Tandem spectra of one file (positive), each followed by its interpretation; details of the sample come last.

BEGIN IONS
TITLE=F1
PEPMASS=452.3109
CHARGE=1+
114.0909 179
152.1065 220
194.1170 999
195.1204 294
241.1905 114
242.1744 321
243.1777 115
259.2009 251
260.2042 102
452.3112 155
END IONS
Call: C24H42N3O5+; most likely C24H41N3O5 as [M+H]+. No structure assigned. Estimated probability 0.88. Eluted at 5.7 min.
Annotated peaks: m/z 114.0909 C6H12NO+; m/z 152.1065 C9H14NO+; m/z 194.1170 C11H16NO2+; m/z 241.1905 C13H25N2O2+; m/z 242.1744 C13H24NO3+; m/z 259.2009 C13H27N2O3+ (loss of C11H15NO2); m/z 452.3112 C24H42N3O5+ precursor

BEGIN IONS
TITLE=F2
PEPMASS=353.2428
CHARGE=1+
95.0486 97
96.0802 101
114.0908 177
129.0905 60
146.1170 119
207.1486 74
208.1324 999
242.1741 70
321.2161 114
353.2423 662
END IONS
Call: The ion is C19H33N2O4+. Likely class: Fatty Acyls. Estimated probability 0.99. Eluted at 5.7 min.
Annotated peaks: m/z 95.0486 C6H7O+; m/z 96.0802 C6H10N+; m/z 114.0908 C6H12NO+; m/z 129.0905 C7H13O2+; m/z 146.1170 C7H16NO2+; m/z 207.1486 C12H19N2O+ (loss of C7H14O3); m/z 208.1324 C12H18NO2+ (loss of C7H15NO2); m/z 242.1741 C13H24NO3+ (loss of C6H9NO); m/z 321.2161 C18H29N2O3+ (loss of CH4O); m/z 353.2423 C19H33N2O4+ precursor

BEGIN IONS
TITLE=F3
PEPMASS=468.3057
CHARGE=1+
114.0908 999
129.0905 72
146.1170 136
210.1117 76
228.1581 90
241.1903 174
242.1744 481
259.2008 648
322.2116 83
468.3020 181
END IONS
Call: C24H42N3O6+; most likely C24H41N3O6 as [M+H]+. No structure assigned. Likely class: Carboxylic acids and derivatives. Estimated probability 0.81. Eluted at 5.8 min.
Annotated peaks: m/z 114.0908 C6H12NO+; m/z 129.0905 C7H13O2+; m/z 146.1170 C7H16NO2+; m/z 210.1117 C11H16NO3+; m/z 228.1581 C12H22NO3+; m/z 241.1903 C13H25N2O2+; m/z 242.1744 C13H24NO3+; m/z 259.2008 C13H27N2O3+; m/z 322.2116 C17H28N3O3+ (loss of C7H14O3); m/z 468.3020 C24H42N3O6+ precursor
Candidates for C24H41N3O6 [M+H]+, with the chance of each: COC(=O)CCCCCNC(=O)CCCCCNC(=O)CCCCCN1C(=O)CC(C)C1=O (in silico) (14%); not listed (86%)

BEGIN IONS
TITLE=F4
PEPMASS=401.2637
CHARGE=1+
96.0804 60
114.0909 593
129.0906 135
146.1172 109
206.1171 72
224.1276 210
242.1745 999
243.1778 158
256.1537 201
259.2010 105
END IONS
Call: C20H37N2O6+; most likely C20H36N2O6 as [M+H]+. No structure assigned. Likely class: Fatty Acyls. Estimated probability 0.98. Eluted at 5.8 min.
Annotated peaks: m/z 96.0804 C6H10N+; m/z 114.0909 C6H12NO+; m/z 129.0906 C7H13O2+; m/z 146.1172 C7H16NO2+; m/z 206.1171 C12H16NO2+ (loss of C8H21NO4); m/z 224.1276 C12H18NO3+ (loss of C8H19NO3); m/z 242.1745 C13H24NO3+ (loss of C7H13NO3); m/z 256.1537 C13H22NO4+ (loss of C7H15NO2); m/z 259.2010 C13H27N2O3+ (loss of C7H10O3)
Candidates for C20H36N2O6 [M+H]+, with the chance of each: COC(=O)CCCCCNC(=O)CCCCCNC(=O)CCCCC(=O)OC (in silico) (14%); not listed (86%)

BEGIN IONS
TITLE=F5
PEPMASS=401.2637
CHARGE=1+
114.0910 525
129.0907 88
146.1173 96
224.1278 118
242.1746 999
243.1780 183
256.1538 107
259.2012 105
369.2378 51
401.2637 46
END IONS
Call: C20H37N2O6+; most likely C20H36N2O6 as [M+H]+. No structure assigned. Likely class: Fatty Acyls. Estimated probability 0.99. Eluted at 5.8 min.
Annotated peaks: m/z 114.0910 C6H12NO+; m/z 129.0907 C7H13O2+; m/z 146.1173 C7H16NO2+; m/z 224.1278 C12H18NO3+ (loss of C8H19NO3); m/z 242.1746 C13H24NO3+ (loss of C7H13NO3); m/z 256.1538 C13H22NO4+ (loss of C7H15NO2); m/z 259.2012 C13H27N2O3+ (loss of C7H10O3); m/z 369.2378 C19H33N2O5+ (loss of CH4O); m/z 401.2637 C20H37N2O6+ precursor
Candidates for C20H36N2O6 [M+H]+, with the chance of each: COC(=O)CCCCCNC(=O)CCCCCNC(=O)CCCCC(=O)OC (in silico) (14%); not listed (86%)

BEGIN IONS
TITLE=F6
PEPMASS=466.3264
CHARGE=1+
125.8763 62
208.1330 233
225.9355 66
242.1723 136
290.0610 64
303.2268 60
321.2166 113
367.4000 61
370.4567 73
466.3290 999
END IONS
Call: Not annotated. Eluted at 5.8 min.

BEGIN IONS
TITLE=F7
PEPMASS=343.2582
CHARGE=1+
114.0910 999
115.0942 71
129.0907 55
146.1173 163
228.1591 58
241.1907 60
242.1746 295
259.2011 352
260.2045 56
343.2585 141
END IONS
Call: C18H35N2O4+; most likely C18H34N2O4 as [M+H]+. No structure assigned. Likely class: Fatty Acyls. Estimated probability 0.99. Eluted at 6.0 min.
Annotated peaks: m/z 114.0910 C6H12NO+; m/z 129.0907 C7H13O2+; m/z 146.1173 C7H16NO2+ (loss of C11H19NO2); m/z 228.1591 C12H22NO3+ (loss of C6H13NO); m/z 241.1907 C13H25N2O2+ (loss of C5H10O2); m/z 242.1746 C13H24NO3+ (loss of C5H11NO); m/z 259.2011 C13H27N2O3+ (loss of C5H8O); m/z 343.2585 C18H35N2O4+ precursor

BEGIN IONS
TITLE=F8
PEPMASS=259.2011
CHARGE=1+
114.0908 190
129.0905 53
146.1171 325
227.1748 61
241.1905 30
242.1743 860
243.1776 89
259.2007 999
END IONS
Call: The ion is C13H27N2O3+. Likely class: Fatty Acyls. Estimated probability 1.00. Eluted at 6.0 min.
Annotated peaks: m/z 114.0908 C6H12NO+ (loss of C7H15NO2); m/z 129.0905 C7H13O2+ (loss of C6H14N2O); m/z 146.1171 C7H16NO2+ (loss of C6H11NO); m/z 227.1748 C12H23N2O2+ (loss of CH4O); m/z 242.1743 C13H24NO3+ (loss of NH3); m/z 259.2007 C13H27N2O3+ precursor

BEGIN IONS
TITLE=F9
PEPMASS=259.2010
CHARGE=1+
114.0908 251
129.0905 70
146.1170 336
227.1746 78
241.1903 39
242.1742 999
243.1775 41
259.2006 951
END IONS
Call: The ion is C13H27N2O3+. Likely class: Fatty Acyls. Estimated probability 1.00. Eluted at 6.1 min.
Annotated peaks: m/z 114.0908 C6H12NO+ (loss of C7H15NO2); m/z 129.0905 C7H13O2+ (loss of C6H14N2O); m/z 146.1170 C7H16NO2+ (loss of C6H11NO); m/z 227.1746 C12H23N2O2+ (loss of CH4O); m/z 242.1742 C13H24NO3+ (loss of NH3); m/z 259.2006 C13H27N2O3+ precursor

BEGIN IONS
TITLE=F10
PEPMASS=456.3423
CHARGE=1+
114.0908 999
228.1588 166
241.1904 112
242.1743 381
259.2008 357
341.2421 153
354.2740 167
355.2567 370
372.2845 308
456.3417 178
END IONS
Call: C24H46N3O5+; most likely C24H45N3O5 as [M+H]+. No structure assigned. Likely class: Fatty Acyls. Estimated probability 0.97. Eluted at 6.1 min.
Annotated peaks: m/z 114.0908 C6H12NO+; m/z 228.1588 C12H22NO3+; m/z 241.1904 C13H25N2O2+; m/z 242.1743 C13H24NO3+; m/z 259.2008 C13H27N2O3+ (loss of C11H19NO2); m/z 341.2421 C18H33N2O4+ (loss of C6H13NO); m/z 354.2740 C19H36N3O3+ (loss of C5H10O2); m/z 355.2567 C19H35N2O4+ (loss of C5H11NO); m/z 372.2845 C19H38N3O4+ (loss of C5H8O); m/z 456.3417 C24H46N3O5+ precursor

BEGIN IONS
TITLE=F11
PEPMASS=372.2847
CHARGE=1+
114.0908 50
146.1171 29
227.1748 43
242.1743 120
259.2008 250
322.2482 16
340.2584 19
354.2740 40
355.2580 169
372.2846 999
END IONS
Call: The ion is C19H38N3O4+. Estimated probability 1.00. Possibly an in-source product of F10. Eluted at 6.1 min.
Annotated peaks: m/z 114.0908 C6H12NO+; m/z 146.1171 C7H16NO2+; m/z 227.1748 C12H23N2O2+ (loss of C7H15NO2); m/z 242.1743 C13H24NO3+ (loss of C6H14N2O); m/z 259.2008 C13H27N2O3+ (loss of C6H11NO); m/z 322.2482 C18H32N3O2+ (loss of CH6O2); m/z 340.2584 C18H34N3O3+ (loss of CH4O); m/z 354.2740 C19H36N3O3+ (loss of H2O); m/z 355.2580 C19H35N2O4+ (loss of NH3); m/z 372.2846 C19H38N3O4+ precursor

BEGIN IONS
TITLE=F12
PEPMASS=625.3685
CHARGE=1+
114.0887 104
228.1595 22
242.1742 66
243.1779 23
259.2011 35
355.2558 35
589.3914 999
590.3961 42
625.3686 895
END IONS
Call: No confident match or formula. Eluted at 6.3 min.

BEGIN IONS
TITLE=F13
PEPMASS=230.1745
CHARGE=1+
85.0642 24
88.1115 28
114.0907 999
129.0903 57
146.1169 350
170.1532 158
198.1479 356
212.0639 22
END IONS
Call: C12H24NO3+; most likely C12H23NO3 as [M+H]+. No structure assigned. Estimated probability 0.97. Eluted at 6.3 min.
Annotated peaks: m/z 114.0907 C6H12NO+ (loss of C6H12O2); m/z 129.0903 C7H13O2+ (loss of C5H11NO); m/z 146.1169 C7H16NO2+ (loss of C5H8O); m/z 170.1532 C10H20NO+ (loss of C2H4O2); m/z 198.1479 C11H20NO2+ (loss of CH4O)
Candidates for C12H23NO3 [M+H]+, with the chance of each: 6-(hexanoylamino)hexanoic acid, CCCCCC(=O)NCCCCCC(=O)O (11%); methyl 6-(pentanoylamino)hexanoate, CCCCC(=O)NCCCCCC(=O)OC (7%); not listed (82%)

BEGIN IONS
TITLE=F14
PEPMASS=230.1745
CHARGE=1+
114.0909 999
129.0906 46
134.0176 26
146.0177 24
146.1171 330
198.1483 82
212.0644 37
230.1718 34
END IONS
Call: C12H24NO3+; most likely C12H23NO3 as [M+H]+. No structure assigned. Likely class: Fatty Acyls. Estimated probability 0.95. Eluted at 6.4 min.
Annotated peaks: m/z 114.0909 C6H12NO+ (loss of C6H12O2); m/z 129.0906 C7H13O2+ (loss of C5H11NO); m/z 146.1171 C7H16NO2+ (loss of C5H8O); m/z 198.1483 C11H20NO2+ (loss of CH4O); m/z 230.1718 C12H24NO3+ precursor
Candidates for C12H23NO3 [M+H]+, with the chance of each: methyl 6-(pentanoylamino)hexanoate, CCCCC(=O)NCCCCCC(=O)OC (26%); 6-(hexanoylamino)hexanoic acid, CCCCCC(=O)NCCCCCC(=O)O (10%); methyl 6-(3-methylbutanoylamino)hexanoate, COC(=O)CCCCCNC(=O)CC(C)C (9%); not listed (55%)

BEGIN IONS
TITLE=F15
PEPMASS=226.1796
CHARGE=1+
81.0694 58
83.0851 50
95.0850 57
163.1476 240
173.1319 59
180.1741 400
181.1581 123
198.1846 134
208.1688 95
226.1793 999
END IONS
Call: The ion is C13H24NO2+. Estimated probability 1.00. Eluted at 6.5 min.
Annotated peaks: m/z 81.0694 C6H9+ (loss of C7H15NO2); m/z 83.0851 C6H11+ (loss of C7H13NO2); m/z 95.0850 C7H11+ (loss of C6H13NO2); m/z 163.1476 C12H19+ (loss of CH5NO2); m/z 173.1319 C13H17+ (loss of 2 H2O + NH3); m/z 180.1741 C12H22N+ (loss of CH2O2); m/z 181.1581 C12H21O+ (loss of CH3NO); m/z 198.1846 C12H24NO+ (loss of CO); m/z 208.1688 C13H22NO+ (loss of H2O); m/z 226.1793 C13H24NO2+ precursor

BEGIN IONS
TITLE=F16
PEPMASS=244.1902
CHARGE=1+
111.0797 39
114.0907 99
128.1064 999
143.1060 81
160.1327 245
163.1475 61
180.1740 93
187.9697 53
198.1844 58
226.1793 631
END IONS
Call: The ion is C13H26NO3+. Estimated probability 1.00. Eluted at 6.5 min.
Annotated peaks: m/z 114.0907 C6H12NO+ (loss of C7H14O2); m/z 128.1064 C7H14NO+ (loss of C6H12O2); m/z 143.1060 C8H15O2+ (loss of C5H11NO); m/z 160.1327 C8H18NO2+ (loss of C5H8O); m/z 163.1475 C12H19+ (loss of CH7NO3); m/z 180.1740 C12H22N+ (loss of CH2O2 + H2O); m/z 198.1844 C12H24NO+ (loss of CH2O2); m/z 226.1793 C13H24NO2+ (loss of H2O)

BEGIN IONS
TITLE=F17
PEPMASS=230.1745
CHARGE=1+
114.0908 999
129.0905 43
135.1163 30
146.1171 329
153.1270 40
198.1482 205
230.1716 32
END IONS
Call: C12H24NO3+; most likely C12H23NO3 as [M+H]+. No structure assigned. Estimated probability 0.95. Eluted at 6.6 min.
Annotated peaks: m/z 114.0908 C6H12NO+ (loss of C6H12O2); m/z 129.0905 C7H13O2+ (loss of C5H11NO); m/z 146.1171 C7H16NO2+ (loss of C5H8O); m/z 198.1482 C11H20NO2+ (loss of CH4O); m/z 230.1716 C12H24NO3+ precursor
Candidates for C12H23NO3 [M+H]+, with the chance of each: 6-(hexanoylamino)hexanoic acid, CCCCCC(=O)NCCCCCC(=O)O (11%); methyl 6-(pentanoylamino)hexanoate, CCCCC(=O)NCCCCCC(=O)OC (7%); not listed (82%)

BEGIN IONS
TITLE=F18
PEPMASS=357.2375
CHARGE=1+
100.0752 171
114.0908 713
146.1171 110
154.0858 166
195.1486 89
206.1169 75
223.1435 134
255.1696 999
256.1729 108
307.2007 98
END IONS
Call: C18H33N2O5+; most likely C18H32N2O5 as [M+H]+. No structure assigned. Estimated probability 0.91. Eluted at 6.6 min.
Annotated peaks: m/z 100.0752 C5H10NO+; m/z 114.0908 C6H12NO+; m/z 146.1171 C7H16NO2+; m/z 154.0858 C8H12NO2+; m/z 195.1486 C11H19N2O+ (loss of C7H14O4); m/z 223.1435 C12H19N2O2+ (loss of C6H14O3); m/z 255.1696 C13H23N2O3+ (loss of C5H10O2); m/z 307.2007 C17H27N2O3+ (loss of CH6O2)

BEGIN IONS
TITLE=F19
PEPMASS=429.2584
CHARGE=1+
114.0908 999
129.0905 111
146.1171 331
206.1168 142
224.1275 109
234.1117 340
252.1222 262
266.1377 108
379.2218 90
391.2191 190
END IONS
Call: C21H37N2O7+; most likely C21H36N2O7 as [M+H]+. No structure assigned. Estimated probability 0.97. Eluted at 6.6 min.
Annotated peaks: m/z 114.0908 C6H12NO+; m/z 129.0905 C7H13O2+; m/z 146.1171 C7H16NO2+; m/z 206.1168 C12H16NO2+; m/z 224.1275 C12H18NO3+; m/z 234.1117 C13H16NO3+ (loss of C8H21NO4); m/z 252.1222 C13H18NO4+ (loss of C8H19NO3); m/z 266.1377 C14H20NO4+ (loss of C7H17NO3); m/z 379.2218 C20H31N2O5+ (loss of CH6O2)

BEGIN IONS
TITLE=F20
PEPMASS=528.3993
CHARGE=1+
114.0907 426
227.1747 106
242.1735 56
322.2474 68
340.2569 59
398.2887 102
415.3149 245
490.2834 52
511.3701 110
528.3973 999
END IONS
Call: The ion is C28H54N3O6+. Estimated probability 0.99. Eluted at 6.7 min.
Annotated peaks: m/z 114.0907 C6H12NO+; m/z 227.1747 C12H23N2O2+; m/z 242.1735 C13H24NO3+; m/z 322.2474 C18H32N3O2+; m/z 340.2569 C18H34N3O3+ (loss of C10H20O3); m/z 398.2887 C22H40NO5+ (loss of C6H14N2O); m/z 415.3149 C22H43N2O5+ (loss of C6H11NO); m/z 511.3701 C28H51N2O6+ (loss of NH3); m/z 528.3973 C28H54N3O6+ precursor

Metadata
Source given for the study: environmental samples
Instrument: Q Exactive
Material: deep seawater dissolved organic matter
Setting: GOSHIP cruise, Pacific, deep water (>500 m)
Study: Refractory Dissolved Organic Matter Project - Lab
